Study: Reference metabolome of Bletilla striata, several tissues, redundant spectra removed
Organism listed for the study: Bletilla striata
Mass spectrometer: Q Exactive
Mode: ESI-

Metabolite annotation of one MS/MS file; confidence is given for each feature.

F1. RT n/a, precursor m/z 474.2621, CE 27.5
m=59.0137 h=130; m=78.9590 h=10000 [O3P-]; m=96.9696 h=750 [H2O4P-]; m=140.0120 h=430 [C2H7NO4P-]; m=152.9957 h=1490 [C3H6O5P-]; m=171.0063 h=1541 [C3H8O6P-]; m=196.0380 h=740 [C5H11NO5P-]; m=214.0484 h=190; m=277.2170 h=5859; m=278.2205 h=490; m=400.2246 h=160; m=474.2623 h=6450 [C23H41NO7P- (precursor)]
Which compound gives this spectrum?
Level 3: LPE 18:3 | C23H42NO7P | [M-H]-. The chain is known only by its carbons and double bonds.

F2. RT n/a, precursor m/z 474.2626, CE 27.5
m=59.0136 h=110; m=78.9591 h=1140 [O3P-]; m=140.0119 h=260; m=152.9960 h=180; m=196.0383 h=130; m=214.0484 h=340; m=277.2171 h=10000; m=278.2206 h=890; m=474.2624 h=1030 [C23H41NO7P- (precursor)]
What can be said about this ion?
lysophosphatidylethanolamine; LPE 18:3; C23H42NO7P; [M-H]-.

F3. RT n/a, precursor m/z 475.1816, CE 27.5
m=59.0138 h=3730 [C2H3O2-]; m=71.0138 h=250; m=89.0244 h=130; m=101.0243 h=160; m=135.0453 h=100; m=145.0295 h=110; m=146.0372 h=3550 [C9H6O2-•]; m=147.0421 h=120; m=161.0606 h=1170 [C10H9O2-]; m=163.0403 h=100; m=164.0478 h=2371 [C9H8O3-•]; m=165.0509 h=140; m=179.0712 h=10000 [C10H11O3-]; m=180.0747 h=520; m=226.0636 h=130; m=241.0864 h=150
Which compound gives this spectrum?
The ion is C21H31O12-. Estimated probability 0.98.
Possible structures for C19H28O10 [M+CH3COO]- (probability): COc1cc(C=CCO)ccc1OC(CO)COC1OC(CO)C(O)C(O)C1O 0.24; COc1cc(C=CCOC(CO)COC2OC(CO)C(O)C(O)C2O)ccc1O 0.04; something else 0.72

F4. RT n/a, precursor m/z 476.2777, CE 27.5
m=78.9590 h=3201 [O3P-]; m=96.9697 h=220; m=140.0117 h=250; m=152.9958 h=490 [C3H6O5P-]; m=171.0064 h=480 [C3H8O6P-]; m=196.0377 h=130; m=214.0484 h=280; m=279.2327 h=10000; m=280.2361 h=910; m=476.2780 h=2130 [C23H43NO7P- (precursor)]
Best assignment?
lysophosphatidylethanolamine; LPE 18:2; C23H44NO7P; [M-H]-. Double-bond position and branching are not determined.

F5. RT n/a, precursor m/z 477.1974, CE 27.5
m=57.0345 h=1030 [C3H5O-]; m=59.0138 h=3601 [C2H3O2-]; m=71.0138 h=330; m=73.0295 h=240; m=99.0815 h=5732 [C6H11O-]; m=101.0243 h=380; m=127.0765 h=6729 [C7H11O2-]; m=129.0557 h=10000 [C6H9O3-]; m=130.0590 h=220; m=153.0556 h=4070 [C8H9O3-]; m=161.0457 h=220; m=171.0661 h=1591 [C8H11O4-]; m=243.0297 h=710; m=257.0454 h=210; m=271.0245 h=840; m=273.1124 h=360; m=285.0400 h=390; m=305.1240 h=570; m=314.0428 h=740; m=315.0494 h=250; m=459.1865 h=360; m=477.1975 h=2571 [C21H33O12- (precursor)]
Identity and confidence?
Likely formula C21H34O12 ([M-H]-, ion C21H33O12-). Estimated probability 0.99.

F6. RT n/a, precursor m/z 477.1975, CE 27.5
m=57.0345 h=1090 [C3H5O-]; m=59.0138 h=3779 [C2H3O2-]; m=61.9883 h=600; m=71.0138 h=420 [C3H3O2-]; m=73.0294 h=190; m=99.0816 h=6079 [C6H11O-]; m=101.0243 h=380; m=127.0765 h=7109 [C7H11O2-]; m=128.0799 h=250; m=129.0558 h=10000 [C6H9O3-]; m=130.0588 h=330; m=153.0557 h=4480 [C8H9O3-]; m=161.0456 h=240; m=171.0663 h=1810 [C8H11O4-]; m=243.0301 h=280; m=255.0660 h=460; m=256.0738 h=250; m=271.0248 h=270; m=305.1240 h=670; m=314.0448 h=330; m=459.1856 h=350; m=477.1980 h=2930 [C21H33O12- (precursor)]
Identity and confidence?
Likely formula C21H34O12 ([M-H]-, ion C21H33O12-). Estimated probability 0.99.

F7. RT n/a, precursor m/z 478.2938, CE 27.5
m=78.9590 h=700 [O3P-]; m=140.0117 h=190; m=152.9959 h=120; m=214.0485 h=240; m=281.2483 h=10000; m=282.2520 h=820; m=478.2933 h=850 [C23H45NO7P- (precursor)]
What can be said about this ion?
LPE 18:1, C23H46NO7P, [M-H]-; lysophosphatidylethanolamine by its class-specific fragments. Double-bond position and branching are not determined.

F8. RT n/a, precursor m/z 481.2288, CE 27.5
m=59.0138 h=10000 [C2H3O2-]; m=61.9883 h=400; m=67.0189 h=840 [C4H3O-]; m=71.0138 h=1650 [C3H3O2-]; m=89.0244 h=1740 [C3H5O3-]; m=93.0346 h=390; m=101.0245 h=850 [C4H5O3-]; m=113.0243 h=440 [C5H5O3-]; m=119.0350 h=860 [C4H7O4-]; m=119.0497 h=450 [C8H7O-]; m=138.0562 h=910; m=139.0037 h=820; m=147.0456 h=420 [C9H7O2-]; m=164.0717 h=760; m=165.0558 h=750 [C9H9O3-]; m=175.0247 h=1030 [C6H7O6-]; m=179.0560 h=680 [C6H11O6-]; m=182.9936 h=620; m=184.0616 h=550; m=241.0508 h=370; m=271.0969 h=750; m=283.0816 h=840
What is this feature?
The ion is C21H37O12-. Estimated probability 0.99.

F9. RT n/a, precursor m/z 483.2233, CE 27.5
m=57.0344 h=160; m=61.9882 h=100; m=67.0188 h=280; m=87.0087 h=560 [C3H3O3-]; m=111.0088 h=10000 [C5H3O3-]; m=112.0122 h=210; m=173.0089 h=740 [C6H5O6-]; m=450.1468 h=130; m=467.1483 h=100
What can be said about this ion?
Likely formula C24H36O10 ([M-H]-, ion C24H35O10-). Class: Carboxylic acids and derivatives. Estimated probability 0.98.

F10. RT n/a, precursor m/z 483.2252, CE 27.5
m=57.0345 h=200; m=67.0188 h=410 [C4H3O-]; m=87.0087 h=980 [C3H3O3-]; m=111.0087 h=10000 [C5H3O3-]; m=112.0124 h=230; m=173.0089 h=840 [C6H5O6-]; m=435.1182 h=190; m=436.1269 h=260; m=437.1332 h=140; m=451.1559 h=160
What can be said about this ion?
Likely formula C24H36O10 ([M-H]-, ion C24H35O10-). Class: Carboxylic acids and derivatives. Estimated probability 0.98.

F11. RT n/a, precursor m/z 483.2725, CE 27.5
m=78.9590 h=590 [O3P-]; m=152.9958 h=1360 [C3H6O5P-]; m=171.0063 h=110; m=227.0324 h=250; m=245.0431 h=160; m=255.2327 h=10000; m=256.2364 h=690; m=483.2727 h=2310 [C22H44O9P- (precursor)]
Best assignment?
Fragments are those of a lysophosphatidylglycerol. Mass fits LPG 16:0, C22H45O9P, as [M-H]-. Branching and the place of the chain on the backbone are not determined.

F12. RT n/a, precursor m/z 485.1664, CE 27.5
m=59.0138 h=1300 [C2H3O2-]; m=61.9884 h=1300; m=71.0138 h=750 [C3H3O2-]; m=87.0088 h=480 [C3H3O3-]; m=93.0346 h=5469 [C6H5O-]; m=99.0088 h=710 [C4H3O3-]; m=99.0814 h=1680 [C6H11O-]; m=113.9959 h=3191 [C4H2O4-•]; m=115.0038 h=4351 [C4H3O4-]; m=119.0502 h=770 [C8H7O-]; m=123.0453 h=2610 [C7H7O2-]; m=127.0766 h=2581 [C7H11O2-]; m=129.0558 h=1440 [C6H9O3-]; m=133.0297 h=1620 [C8H5O2-]; m=153.0553 h=1379 [C8H9O3-]; m=165.0556 h=2010 [C9H9O3-]; m=175.0246 h=3540 [C6H7O6-]; m=177.0557 h=590 [C10H9O3-]; m=181.0502 h=610; m=189.0769 h=1310 [C8H13O5-]; m=193.0506 h=2180 [C10H9O4-]; m=221.0453 h=10000 [C11H9O5-]
Annotation?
The ion is C22H29O12-. Estimated probability 0.97.

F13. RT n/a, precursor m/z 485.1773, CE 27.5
m=55.0188 h=520 [C3H3O-]; m=59.0138 h=4089 [C2H3O2-]; m=71.0138 h=2671 [C3H3O2-]; m=83.0140 h=900 [C4H3O2-]; m=85.0296 h=670 [C4H5O2-]; m=89.0245 h=2430 [C3H5O3-]; m=101.0244 h=3379 [C4H5O3-]; m=113.0245 h=730 [C5H5O3-]; m=119.0349 h=990 [C4H7O4-]; m=160.0640 h=1470 [C9H8N2O-•]; m=161.0720 h=7451 [C9H9N2O-]; m=175.0875 h=2939 [C10H11N2O-]; m=187.0881 h=560 [C11H11N2O-]; m=189.0667 h=10000 [C10H9N2O2-]; m=201.1028 h=490; m=203.0827 h=2930 [C11H11N2O2-]; m=203.1184 h=710; m=229.0982 h=1270 [C13H13N2O2-]; m=241.0975 h=490; m=305.1143 h=3950; m=323.1246 h=790; m=485.1773 h=9639 [C21H29N2O11- (precursor)]
Which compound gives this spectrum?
Likely formula C21H30N2O11 ([M-H]-, ion C21H29N2O11-). Estimated probability 0.92.

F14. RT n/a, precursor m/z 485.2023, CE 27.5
m=56.9768 h=280; m=59.0138 h=10000 [C2H3O2-]; m=71.0138 h=1070 [C3H3O2-]; m=72.9929 h=270; m=85.0294 h=480 [C4H5O2-]; m=101.0244 h=610 [C4H5O3-]; m=113.0242 h=590 [C5H5O3-]; m=129.0557 h=580 [C6H9O3-]; m=180.8264 h=300; m=189.0764 h=410; m=355.0107 h=340
Annotation?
The ion is C23H33O11-. Estimated probability 0.99.

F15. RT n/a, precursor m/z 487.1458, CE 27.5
m=89.0247 h=100; m=119.0503 h=9048 [C8H7O-]; m=120.0535 h=190; m=134.1082 h=100; m=143.1192 h=110; m=145.0298 h=560 [C9H5O2-]; m=161.0603 h=160; m=163.0402 h=10000 [C9H7O3-]; m=164.0435 h=450; m=189.0190 h=300; m=205.0493 h=130; m=325.0929 h=1460; m=376.1024 h=100; m=417.3514 h=110
Identity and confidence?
Likely formula C21H28O13 ([M-H]-, ion C21H27O13-). Class: Organooxygen compounds. Estimated probability 1.00.

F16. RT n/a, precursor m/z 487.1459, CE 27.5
m=59.0138 h=800 [C2H3O2-]; m=71.0138 h=700 [C3H3O2-]; m=85.0296 h=330; m=88.0402 h=920; m=89.0243 h=410 [C3H5O3-]; m=93.0346 h=530 [C6H5O-]; m=101.0246 h=720 [C4H5O3-]; m=113.0246 h=720 [C5H5O3-]; m=117.0345 h=420 [C8H5O-]; m=119.0503 h=9199 [C8H7O-]; m=120.0534 h=420; m=133.0661 h=930 [C9H9O-]; m=145.0296 h=2070 [C9H5O2-]; m=161.0464 h=490 [C6H9O5-]; m=161.0609 h=1650 [C10H9O2-]; m=163.0401 h=10000 [C9H7O3-]; m=187.0401 h=720 [C11H7O3-]; m=205.0508 h=2460 [C11H9O4-]; m=229.1303 h=670; m=235.0613 h=520 [C12H11O5-]; m=325.0923 h=880; m=487.1482 h=460 [C21H27O13- (precursor)]
What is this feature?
Likely formula C21H28O13 ([M-H]-, ion C21H27O13-). Class: Organooxygen compounds. Estimated probability 0.95.

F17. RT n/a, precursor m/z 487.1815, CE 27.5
m=57.0345 h=730 [C3H5O-]; m=59.0137 h=980 [C2H3O2-]; m=61.9882 h=720; m=71.0137 h=200; m=99.0815 h=2981 [C6H11O-]; m=101.0246 h=170; m=119.0502 h=380; m=123.0452 h=1650 [C7H7O2-]; m=127.0764 h=3970 [C7H11O2-]; m=129.0557 h=2859 [C6H9O3-]; m=138.0322 h=330; m=153.0556 h=10000 [C8H9O3-]; m=154.0592 h=320; m=161.0454 h=430 [C6H9O5-]; m=163.0398 h=590 [C9H7O3-]; m=171.0663 h=960 [C8H11O4-]; m=189.0770 h=530 [C8H13O5-]; m=195.0657 h=290; m=315.1082 h=1331; m=325.1288 h=320; m=469.1682 h=150; m=487.1814 h=2700 [C22H31O12- (precursor)]
Best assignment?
Likely formula C22H32O12 ([M-H]-, ion C22H31O12-). Estimated probability 0.99.

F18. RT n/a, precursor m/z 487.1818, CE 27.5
m=57.0344 h=980 [C3H5O-]; m=59.0137 h=1290 [C2H3O2-]; m=71.0137 h=360; m=73.0295 h=190; m=85.0296 h=150; m=99.0815 h=5889 [C6H11O-]; m=101.0244 h=270; m=113.0241 h=170; m=119.0502 h=270; m=120.0212 h=140; m=127.0765 h=6230 [C7H11O2-]; m=128.0798 h=150; m=129.0557 h=4919 [C6H9O3-]; m=138.0322 h=570; m=153.0557 h=10000 [C8H9O3-]; m=154.0591 h=280; m=161.0459 h=700 [C6H9O5-]; m=163.0403 h=160; m=171.0662 h=1490 [C8H11O4-]; m=189.0769 h=210; m=315.1077 h=550; m=487.1768 h=600
What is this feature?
Likely formula C22H32O12 ([M-H]-, ion C22H31O12-). Estimated probability 0.99.

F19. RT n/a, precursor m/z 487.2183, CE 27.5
m=57.0345 h=360; m=59.0138 h=10000 [C2H3O2-]; m=61.9883 h=940; m=71.0138 h=1710 [C3H3O2-]; m=73.0295 h=1520 [C3H5O2-]; m=83.0139 h=520 [C4H3O2-]; m=89.0245 h=580 [C3H5O3-]; m=99.0818 h=370; m=101.0244 h=1650 [C4H5O3-]; m=113.0243 h=500 [C5H5O3-]; m=119.0504 h=360; m=127.0766 h=540 [C7H11O2-]; m=153.0555 h=1100 [C8H9O3-]; m=153.0923 h=450 [C9H13O2-]; m=161.0458 h=430 [C6H9O5-]; m=163.0401 h=480 [C9H7O3-]; m=165.0921 h=730 [C10H13O2-]; m=205.1228 h=390; m=223.1341 h=1801 [C13H19O3-]; m=226.0636 h=920; m=241.0869 h=960 [C15H13O3-]; m=289.1089 h=370
Identity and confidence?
The ion is C23H35O11-. Estimated probability 0.98.

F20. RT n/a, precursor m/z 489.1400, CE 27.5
m=59.0138 h=6768 [C2H3O2-]; m=71.0138 h=3870 [C3H3O2-]; m=89.0244 h=4141 [C3H5O3-]; m=93.0345 h=3420 [C6H5O-]; m=101.0244 h=1700 [C4H5O3-]; m=113.0245 h=1639 [C5H5O3-]; m=117.0345 h=1260 [C8H5O-]; m=119.0502 h=10000 [C8H7O-]; m=143.0500 h=1530 [C10H7O-]; m=145.0295 h=3789 [C9H5O2-]; m=163.0400 h=5039 [C9H7O3-]; m=179.0559 h=1379 [C6H11O6-]; m=210.0688 h=2430 [C14H10O2-•]; m=211.0764 h=7349 [C14H11O2-]; m=223.0765 h=4609 [C15H11O2-]; m=237.0917 h=6118; m=239.1077 h=3501 [C16H15O2-]; m=265.0887 h=3169 [C17H13O3-]; m=283.0974 h=1420; m=327.0869 h=8369; m=369.0975 h=1710; m=489.1411 h=6558 [C24H25O11- (precursor)]
Identity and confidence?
Likely formula C24H26O11 ([M-H]-, ion C24H25O11-). Estimated probability 0.99.

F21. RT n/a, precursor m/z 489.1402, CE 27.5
m=71.0138 h=280 [C3H3O2-]; m=93.0346 h=1700 [C6H5O-]; m=115.0039 h=380 [C4H3O4-]; m=119.0502 h=1780 [C8H7O-]; m=131.0503 h=670 [C9H7O-]; m=143.0503 h=650 [C10H7O-]; m=145.0294 h=390 [C9H5O2-]; m=145.0660 h=500 [C10H9O-]; m=159.0449 h=420 [C10H7O2-]; m=163.0400 h=610 [C9H7O3-]; m=171.0455 h=400 [C11H7O2-]; m=210.0682 h=930; m=211.0764 h=2871 [C14H11O2-]; m=223.0761 h=500; m=235.0761 h=550; m=237.0919 h=5518 [C16H13O2-]; m=238.0977 h=590; m=239.1075 h=1190 [C16H15O2-]; m=253.0868 h=730; m=264.0786 h=510; m=265.0868 h=1620; m=489.1401 h=10000 [C24H25O11- (precursor)]
Identity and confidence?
Likely formula C24H26O11 ([M-H]-, ion C24H25O11-). Estimated probability 0.99.

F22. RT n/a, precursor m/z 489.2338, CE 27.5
m=59.0138 h=10000 [C2H3O2-]; m=71.0139 h=250; m=73.0295 h=110; m=89.0245 h=140; m=101.0246 h=250; m=113.0245 h=140; m=127.0766 h=100; m=171.0662 h=120; m=381.1363 h=180
What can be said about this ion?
The ion is C23H37O11-. Estimated probability 0.92.

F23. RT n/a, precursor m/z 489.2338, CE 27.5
m=56.0797 h=120; m=59.0138 h=10000 [C2H3O2-]; m=71.0137 h=730 [C3H3O2-]; m=73.0294 h=230; m=85.0293 h=270; m=89.0242 h=280; m=99.0449 h=180; m=101.0246 h=720 [C4H5O3-]; m=113.0245 h=270; m=115.0399 h=180; m=117.0556 h=140; m=119.0350 h=140; m=161.0453 h=370; m=161.0819 h=2209 [C7H13O4-]; m=351.1827 h=200; m=369.1908 h=360; m=387.2017 h=1591; m=429.2111 h=290
What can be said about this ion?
The ion is C23H37O11-. Estimated probability 0.92.

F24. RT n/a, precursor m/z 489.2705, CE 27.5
m=59.0138 h=2710 [C2H3O2-]; m=61.9883 h=230; m=71.0138 h=1310 [C3H3O2-]; m=73.0294 h=170 [C3H5O2-]; m=85.0295 h=430 [C4H5O2-]; m=89.0244 h=860 [C3H5O3-]; m=101.0245 h=800 [C4H5O3-]; m=113.0247 h=440 [C5H5O3-]; m=119.0348 h=270 [C4H7O4-]; m=155.1078 h=380 [C9H15O2-]; m=165.1283 h=170 [C11H17O-]; m=171.1026 h=840 [C9H15O3-]; m=185.1173 h=140; m=196.0247 h=150; m=211.1338 h=550 [C12H19O3-]; m=229.1443 h=1300 [C12H21O4-]; m=247.2064 h=140; m=274.0627 h=160; m=291.1964 h=1080; m=309.2074 h=710 [C18H29O4-]; m=327.2179 h=640 [C18H31O5-]; m=489.2703 h=10000 [C24H41O10- (precursor)]
What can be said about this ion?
Likely formula C24H42O10 ([M-H]-, ion C24H41O10-). Class: Fatty Acyls. Estimated probability 0.99.
Possible structures for C24H42O10 [M-H]- (probability): CCC=CCC(O)C(C=CC(O)CCCCCCCC(=O)O)OC1OC(CO)C(O)C(O)C1O (in silico) 0.13; something else 0.87

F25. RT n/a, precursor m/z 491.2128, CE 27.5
m=57.0344 h=480 [C3H5O-]; m=59.0138 h=10000 [C2H3O2-]; m=71.0137 h=4299 [C3H3O2-]; m=71.0916 h=500; m=73.0294 h=2310 [C3H5O2-]; m=75.0087 h=810 [C2H3O3-]; m=83.0141 h=570 [C4H3O2-]; m=85.0295 h=1340 [C4H5O2-]; m=89.0243 h=2371 [C3H5O3-]; m=93.0347 h=580 [C6H5O-]; m=95.0137 h=620 [C5H3O2-]; m=101.0243 h=3049 [C4H5O3-]; m=103.0036 h=1060 [C3H3O4-]; m=113.0244 h=3049 [C5H5O3-]; m=119.0348 h=830 [C4H7O4-]; m=161.0457 h=620 [C6H9O5-]; m=163.1139 h=380; m=243.1604 h=510 [C13H23O4-]; m=387.2020 h=7148; m=388.2064 h=810; m=405.2117 h=2070; m=447.2284 h=1050
Which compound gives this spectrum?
Likely formula C22H36O12 ([M-H]-, ion C22H35O12-). Class: Prenol lipids. Estimated probability 0.92.
